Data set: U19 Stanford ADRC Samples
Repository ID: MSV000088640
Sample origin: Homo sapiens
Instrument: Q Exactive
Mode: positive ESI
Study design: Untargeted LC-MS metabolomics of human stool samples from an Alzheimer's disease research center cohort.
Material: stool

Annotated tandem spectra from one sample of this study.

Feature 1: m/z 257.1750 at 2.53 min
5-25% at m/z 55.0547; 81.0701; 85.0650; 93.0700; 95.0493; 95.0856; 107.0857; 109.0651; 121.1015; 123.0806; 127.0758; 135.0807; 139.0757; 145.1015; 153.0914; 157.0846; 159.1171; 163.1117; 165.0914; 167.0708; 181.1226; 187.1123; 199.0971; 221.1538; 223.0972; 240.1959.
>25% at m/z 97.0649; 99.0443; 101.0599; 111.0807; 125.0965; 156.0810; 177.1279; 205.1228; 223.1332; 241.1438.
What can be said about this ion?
The ion is C14H25O4+.
Peak formulas, by exact mass: 55.0547 = C4H7+; 81.0701 = C6H9+; 85.0650 = C5H9O+; 93.0700 = C7H9+; 95.0493 = C6H7O+; 95.0856 = C7H11+; 97.0649 = C6H9O+; 99.0443 = C5H7O2+; 101.0599 = C5H9O2+; 107.0857 = C8H11+; 109.0651 = C7H9O+; 111.0807 = C7H11O+; 121.1015 = C9H13+; 123.0806 = C8H11O+; 125.0965 = C8H13O+; 127.0758 = C7H11O2+; 135.0807 = C9H11O+; 139.0757 = C8H11O2+; 145.1015 = C11H13+; 153.0914 = C9H13O2+; 159.1171 = C12H15+ loss of C2H10O4; 163.1117 = C11H15O+ loss of C3H10O3; 177.1279 = C12H17O+ loss of C2H8O3; 181.1226 = C11H17O2+ loss of C3H8O2; 187.1123 = C13H15O+ loss of CH10O3; 199.0971 = C10H15O4+ loss of C4H10; 205.1228 = C13H17O2+ loss of CH8O2; 221.1538 = C14H21O2+ loss of 2 H2O; 223.1332 = C13H19O3+ loss of CH6O; 241.1438 = C13H21O4+ loss of CH4

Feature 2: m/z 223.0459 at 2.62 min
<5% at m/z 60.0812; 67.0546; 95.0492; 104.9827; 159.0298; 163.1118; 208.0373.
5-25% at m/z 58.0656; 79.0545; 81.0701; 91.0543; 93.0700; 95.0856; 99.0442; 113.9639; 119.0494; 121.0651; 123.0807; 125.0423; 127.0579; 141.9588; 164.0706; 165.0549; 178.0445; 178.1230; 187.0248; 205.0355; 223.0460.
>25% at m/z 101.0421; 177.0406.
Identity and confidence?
Likely formula C8H14O3S2 ([M+H]+, ion C8H15O3S2+).
Ranked candidates for C8H14O3S2 [M+H]+: O=C(O)C(O)CCCC1CCSS1 (in silico): 16%; 5-(1-oxodithiolan-3-yl)pentanoic acid, O=C(O)CCCCC1CC[S+]([O-])S1: 7%; 2-(dithiolan-4-yl)-2-hydroxypentanoic acid, CCCC(O)(C(=O)O)C1CSSC1: 3%; 5-(2-oxodithiolan-3-yl)pentanoic acid, O=C(O)CCCCC1CCS[S+]1[O-]: 3%; 5-(5-hydroxydithiolan-3-yl)pentanoic acid, O=C(O)CCCCC1CC(O)SS1: 3%; something else: 68%
Peak formulas, by exact mass: 79.0545 = C6H7+; 81.0701 = C6H9+; 91.0543 = C7H7+; 93.0700 = C7H9+; 95.0856 = C7H11+; 99.0442 = C5H7O2+; 101.0421 = C5H9S+; 119.0494 = C8H7O+; 121.0651 = C8H9O+; 123.0807 = C8H11O+ loss of H4O2S2; 125.0423 = C7H9S+ loss of CH6O3S; 127.0579 = C7H11S+ loss of CH4O3S; 159.0298 = C7H11S2+ loss of CH2O2 + H2O; 177.0406 = C7H13OS2+ loss of CH2O2; 187.0248 = C8H11OS2+ loss of 2 H2O; 205.0355 = C8H13O2S2+ loss of H2O; 223.0460 = C8H15O3S2+ precursor

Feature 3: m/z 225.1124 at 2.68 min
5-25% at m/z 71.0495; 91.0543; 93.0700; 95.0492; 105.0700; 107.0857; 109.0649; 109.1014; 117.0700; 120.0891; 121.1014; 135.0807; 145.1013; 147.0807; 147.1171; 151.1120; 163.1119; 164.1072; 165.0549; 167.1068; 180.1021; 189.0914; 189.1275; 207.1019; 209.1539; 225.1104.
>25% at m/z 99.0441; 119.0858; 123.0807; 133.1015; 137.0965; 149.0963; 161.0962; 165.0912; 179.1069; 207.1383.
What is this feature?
The ion is C12H17O4+.
Peak formulas, by exact mass: 71.0495 = C4H7O+; 91.0543 = C7H7+; 93.0700 = C7H9+; 95.0492 = C6H7O+; 99.0441 = C5H7O2+; 105.0700 = C8H9+; 107.0857 = C8H11+; 109.0649 = C7H9O+; 109.1014 = C8H13+; 117.0700 = C9H9+; 119.0858 = C9H11+; 121.1014 = C9H13+; 123.0807 = C8H11O+; 133.1015 = C10H13+ loss of C2H4O4; 135.0807 = C9H11O+ loss of C3H6O3; 137.0965 = C9H13O+ loss of C3H4O3; 145.1013 = C11H13+ loss of CH4O4; 147.0807 = C10H11O+ loss of C2H6O3; 147.1171 = C11H15+ loss of CH2O4; 149.0963 = C10H13O+ loss of C2H4O3; 151.1120 = C10H15O+ loss of C2H2O3; 161.0962 = C11H13O+ loss of CH2O2 + H2O; 163.1119 = C11H15O+ loss of CH2O3; 165.0549 = C9H9O3+ loss of C3H8O; 165.0912 = C10H13O2+ loss of C2H4O2; 167.1068 = C10H15O2+ loss of C2H2O2; 179.1069 = C11H15O2+ loss of CH2O2; 189.0914 = C12H13O2+ loss of 2 H2O; 207.1019 = C12H15O3+ loss of H2O; 225.1104 = C12H17O4+ precursor

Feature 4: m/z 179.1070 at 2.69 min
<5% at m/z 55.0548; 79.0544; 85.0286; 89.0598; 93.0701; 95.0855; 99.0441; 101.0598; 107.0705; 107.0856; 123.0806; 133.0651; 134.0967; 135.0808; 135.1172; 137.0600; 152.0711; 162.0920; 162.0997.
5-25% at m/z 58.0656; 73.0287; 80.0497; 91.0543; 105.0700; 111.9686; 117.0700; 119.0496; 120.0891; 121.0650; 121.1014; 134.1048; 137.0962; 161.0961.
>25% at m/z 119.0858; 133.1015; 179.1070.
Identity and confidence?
The ion is C11H15O2+. Co-elutes with 3, which gives this ion as a fragment: possibly formed in the source.
Peak formulas, by exact mass: 55.0548 = C4H7+; 73.0287 = C3H5O2+; 85.0286 = C4H5O2+ loss of C7H10; 91.0543 = C7H7+ loss of C4H8O2; 101.0598 = C5H9O2+ loss of C6H6; 105.0700 = C8H9+ loss of C3H6O2; 107.0856 = C8H11+ loss of C3H4O2; 117.0700 = C9H9+ loss of C2H6O2; 119.0496 = C8H7O+ loss of C3H8O; 119.0858 = C9H11+ loss of C2H4O2; 121.0650 = C8H9O+ loss of C3H6O; 121.1014 = C9H13+ loss of C2H2O2; 123.0806 = C8H11O+ loss of C3H4O; 133.1015 = C10H13+ loss of CH2O2; 135.0808 = C9H11O+ loss of C2H4O; 135.1172 = C10H15+ loss of CO2; 137.0962 = C9H13O+ loss of C2H2O; 161.0961 = C11H13O+ loss of H2O; 179.1070 = C11H15O2+ precursor

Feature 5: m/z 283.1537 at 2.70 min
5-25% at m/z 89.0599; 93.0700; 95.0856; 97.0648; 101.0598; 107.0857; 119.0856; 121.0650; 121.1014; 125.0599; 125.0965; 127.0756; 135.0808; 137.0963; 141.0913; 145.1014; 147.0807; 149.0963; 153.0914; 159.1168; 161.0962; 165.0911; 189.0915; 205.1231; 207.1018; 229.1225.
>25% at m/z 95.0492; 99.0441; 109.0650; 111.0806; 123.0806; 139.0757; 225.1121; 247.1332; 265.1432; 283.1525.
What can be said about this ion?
Not annotated.

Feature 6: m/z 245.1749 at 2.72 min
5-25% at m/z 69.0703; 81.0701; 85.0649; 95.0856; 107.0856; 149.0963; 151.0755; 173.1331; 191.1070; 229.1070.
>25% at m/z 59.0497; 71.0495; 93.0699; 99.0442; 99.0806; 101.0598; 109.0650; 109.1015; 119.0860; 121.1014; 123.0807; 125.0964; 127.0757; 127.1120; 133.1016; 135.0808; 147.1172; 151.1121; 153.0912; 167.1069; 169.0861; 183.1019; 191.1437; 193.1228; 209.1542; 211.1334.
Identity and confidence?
Likely formula C13H24O4 ([M+H]+, ion C13H25O4+).
Peak formulas, by exact mass: 59.0497 = C3H7O+; 69.0703 = C5H9+; 71.0495 = C4H7O+; 81.0701 = C6H9+; 85.0649 = C5H9O+; 93.0699 = C7H9+; 95.0856 = C7H11+; 99.0442 = C5H7O2+; 99.0806 = C6H11O+; 101.0598 = C5H9O2+; 107.0856 = C8H11+; 109.0650 = C7H9O+; 109.1015 = C8H13+; 119.0860 = C9H11+; 121.1014 = C9H13+; 123.0807 = C8H11O+; 125.0964 = C8H13O+; 127.0757 = C7H11O2+; 127.1120 = C8H15O+; 133.1016 = C10H13+; 147.1172 = C11H15+ loss of C2H10O4; 149.0963 = C10H13O+ loss of C3H12O3; 151.1121 = C10H15O+ loss of C3H10O3; 167.1069 = C10H15O2+ loss of C3H10O2; 173.1331 = C13H17+ loss of H8O4; 183.1019 = C10H15O3+ loss of C3H10O; 191.1437 = C13H19O+ loss of 3 H2O; 193.1228 = C12H17O2+ loss of CH8O2; 209.1542 = C13H21O2+ loss of 2 H2O; 211.1334 = C12H19O3+ loss of CH6O

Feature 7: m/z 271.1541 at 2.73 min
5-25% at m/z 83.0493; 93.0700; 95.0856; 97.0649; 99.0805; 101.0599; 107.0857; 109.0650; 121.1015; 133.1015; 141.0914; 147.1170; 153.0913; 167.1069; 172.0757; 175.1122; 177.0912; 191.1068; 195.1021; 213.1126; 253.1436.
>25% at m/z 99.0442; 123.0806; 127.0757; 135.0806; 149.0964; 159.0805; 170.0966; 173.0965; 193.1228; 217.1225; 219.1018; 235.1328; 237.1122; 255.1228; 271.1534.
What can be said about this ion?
The ion is C14H23O5+.
Peak formulas, by exact mass: 83.0493 = C5H7O+; 93.0700 = C7H9+; 95.0856 = C7H11+; 97.0649 = C6H9O+; 99.0442 = C5H7O2+; 99.0805 = C6H11O+; 101.0599 = C5H9O2+; 107.0857 = C8H11+; 109.0650 = C7H9O+; 121.1015 = C9H13+; 123.0806 = C8H11O+; 127.0757 = C7H11O2+; 133.1015 = C10H13+; 135.0806 = C9H11O+; 141.0914 = C8H13O2+; 147.1170 = C11H15+; 149.0964 = C10H13O+; 153.0913 = C9H13O2+; 159.0805 = C11H11O+; 167.1069 = C10H15O2+; 173.0965 = C12H13O+ loss of C2H10O4; 175.1122 = C12H15O+ loss of C2H8O4; 177.0912 = C11H13O2+ loss of C3H10O3; 191.1068 = C12H15O2+ loss of C2H8O3; 193.1228 = C12H17O2+ loss of C2H6O3; 195.1021 = C11H15O3+ loss of C3H8O2; 213.1126 = C11H17O4+ loss of C3H6O; 217.1225 = C14H17O2+ loss of 3 H2O; 219.1018 = C13H15O3+ loss of CH8O2; 235.1328 = C14H19O3+ loss of 2 H2O; 237.1122 = C13H17O4+ loss of CH6O; 253.1436 = C14H21O4+ loss of H2O; 255.1228 = C13H19O5+ loss of CH4; 271.1534 = C14H23O5+ precursor

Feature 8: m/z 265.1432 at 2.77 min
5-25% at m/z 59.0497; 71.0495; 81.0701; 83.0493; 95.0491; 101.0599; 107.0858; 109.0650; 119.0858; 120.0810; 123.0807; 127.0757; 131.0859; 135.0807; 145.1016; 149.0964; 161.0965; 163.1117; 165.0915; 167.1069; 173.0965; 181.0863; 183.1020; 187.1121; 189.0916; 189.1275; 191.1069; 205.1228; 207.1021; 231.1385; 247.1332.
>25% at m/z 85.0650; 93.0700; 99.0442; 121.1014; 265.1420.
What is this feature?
No annotation.

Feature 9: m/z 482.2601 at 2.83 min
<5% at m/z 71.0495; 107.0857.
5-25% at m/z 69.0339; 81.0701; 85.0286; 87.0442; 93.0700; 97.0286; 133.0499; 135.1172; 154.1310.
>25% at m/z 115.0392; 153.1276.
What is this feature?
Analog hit: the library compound | CC(O)C=CC1C(C)CC(OC2OC(COC3OCC(O)(CO)C3O)C(O)C(O)C2O)CC1(C)C | [M+NH4]+ | delta -42.0470 | -C3H6. Ion C21H40NO11+, neutral C21H36O11. The formula is firmer than the structure.
Peak formulas, by exact mass: 69.0339 = C4H5O+; 81.0701 = C6H9+; 85.0286 = C4H5O2+; 87.0442 = C4H7O2+; 93.0700 = C7H9+; 97.0286 = C5H5O2+; 107.0857 = C8H11+; 115.0392 = C5H7O3+; 133.0499 = C5H9O4+; 135.1172 = C10H15+; 153.1276 = C10H17O+

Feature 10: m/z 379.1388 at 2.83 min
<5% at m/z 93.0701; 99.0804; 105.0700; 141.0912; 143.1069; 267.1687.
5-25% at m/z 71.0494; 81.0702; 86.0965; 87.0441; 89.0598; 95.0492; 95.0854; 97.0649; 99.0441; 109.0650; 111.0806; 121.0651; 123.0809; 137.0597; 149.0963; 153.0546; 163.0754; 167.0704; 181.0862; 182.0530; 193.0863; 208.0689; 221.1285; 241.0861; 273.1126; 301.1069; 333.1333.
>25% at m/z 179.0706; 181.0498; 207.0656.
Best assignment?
Best ion formula, uncertain: C19H23O8+.
Peak formulas, by exact mass: 71.0494 = C4H7O+; 81.0702 = C6H9+; 87.0441 = C4H7O2+; 89.0598 = C4H9O2+; 93.0701 = C7H9+; 95.0492 = C6H7O+; 95.0854 = C7H11+; 97.0649 = C6H9O+; 99.0441 = C5H7O2+; 99.0804 = C6H11O+; 105.0700 = C8H9+; 109.0650 = C7H9O+; 111.0806 = C7H11O+; 121.0651 = C8H9O+; 123.0809 = C8H11O+; 137.0597 = C8H9O2+; 141.0912 = C8H13O2+; 143.1069 = C8H15O2+; 149.0963 = C10H13O+; 153.0546 = C8H9O3+; 163.0754 = C10H11O2+; 167.0704 = C9H11O3+; 179.0706 = C10H11O3+; 181.0498 = C9H9O4+; 181.0862 = C10H13O3+; 193.0863 = C11H13O3+; 207.0656 = C11H11O4+; 241.0861 = C15H13O3+; 273.1126 = C16H17O4+; 301.1069 = C17H17O5+ loss of C2H6O3; 333.1333 = C18H21O6+ loss of CH2O2

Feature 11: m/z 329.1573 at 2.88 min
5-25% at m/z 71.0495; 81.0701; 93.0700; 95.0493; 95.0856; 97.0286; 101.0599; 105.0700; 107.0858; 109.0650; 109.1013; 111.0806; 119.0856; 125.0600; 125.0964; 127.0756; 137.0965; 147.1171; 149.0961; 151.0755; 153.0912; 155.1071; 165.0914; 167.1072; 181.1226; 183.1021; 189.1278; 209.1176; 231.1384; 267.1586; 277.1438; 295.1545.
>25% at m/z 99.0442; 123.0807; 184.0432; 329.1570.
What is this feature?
The ion is C14H26NaO7+. Another ion of the same compound would help confirm this.
Peak formulas, by exact mass: 71.0495 = C4H7O+; 81.0701 = C6H9+; 93.0700 = C7H9+; 95.0493 = C6H7O+; 95.0856 = C7H11+; 97.0286 = C5H5O2+; 99.0442 = C5H7O2+; 101.0599 = C5H9O2+; 105.0700 = C8H9+; 107.0858 = C8H11+; 109.0650 = C7H9O+; 109.1013 = C8H13+; 111.0806 = C7H11O+; 119.0856 = C9H11+; 123.0807 = C8H11O+; 125.0600 = C7H9O2+; 125.0964 = C8H13O+; 127.0756 = C7H11O2+; 137.0965 = C9H13O+; 147.1171 = C11H15+; 149.0961 = C10H13O+; 151.0755 = C9H11O2+; 153.0912 = C9H13O2+; 155.1071 = C9H15O2+; 165.0914 = C10H13O2+; 167.1072 = C10H15O2+; 181.1226 = C11H17O2+; 183.1021 = C10H15O3+; 189.1278 = C13H17O+; 209.1176 = C12H17O3+; 329.1570 = C14H26NaO7+ precursor

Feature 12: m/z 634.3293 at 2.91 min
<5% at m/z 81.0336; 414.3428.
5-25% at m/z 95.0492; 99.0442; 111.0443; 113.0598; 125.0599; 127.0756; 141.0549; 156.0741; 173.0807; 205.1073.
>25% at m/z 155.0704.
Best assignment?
Likely formula C26H48O16 ([M+NH4]+, ion C26H52NO16+).
Ranked candidates for C26H48O16 [M+NH4]+: COCC1OC(OC2C(COC)OC(OC3C(CO)OC(O)C(OC)C3OC)C(OC)C2OC)C(OC)C(OC)C1O (in silico): 7%; COCC1OC(OC2C(COC)OC(OC3C(COC)OC(O)C(OC)C3OC)C(OC)C2OC)C(O)C(OC)C1O (in silico): 4%; something else: 89%
Peak formulas, by exact mass: 95.0492 = C6H7O+; 99.0442 = C5H7O2+; 111.0443 = C6H7O2+; 113.0598 = C6H9O2+; 125.0599 = C7H9O2+; 127.0756 = C7H11O2+; 141.0549 = C7H9O3+; 155.0704 = C8H11O3+; 173.0807 = C8H13O4+; 205.1073 = C9H17O5+
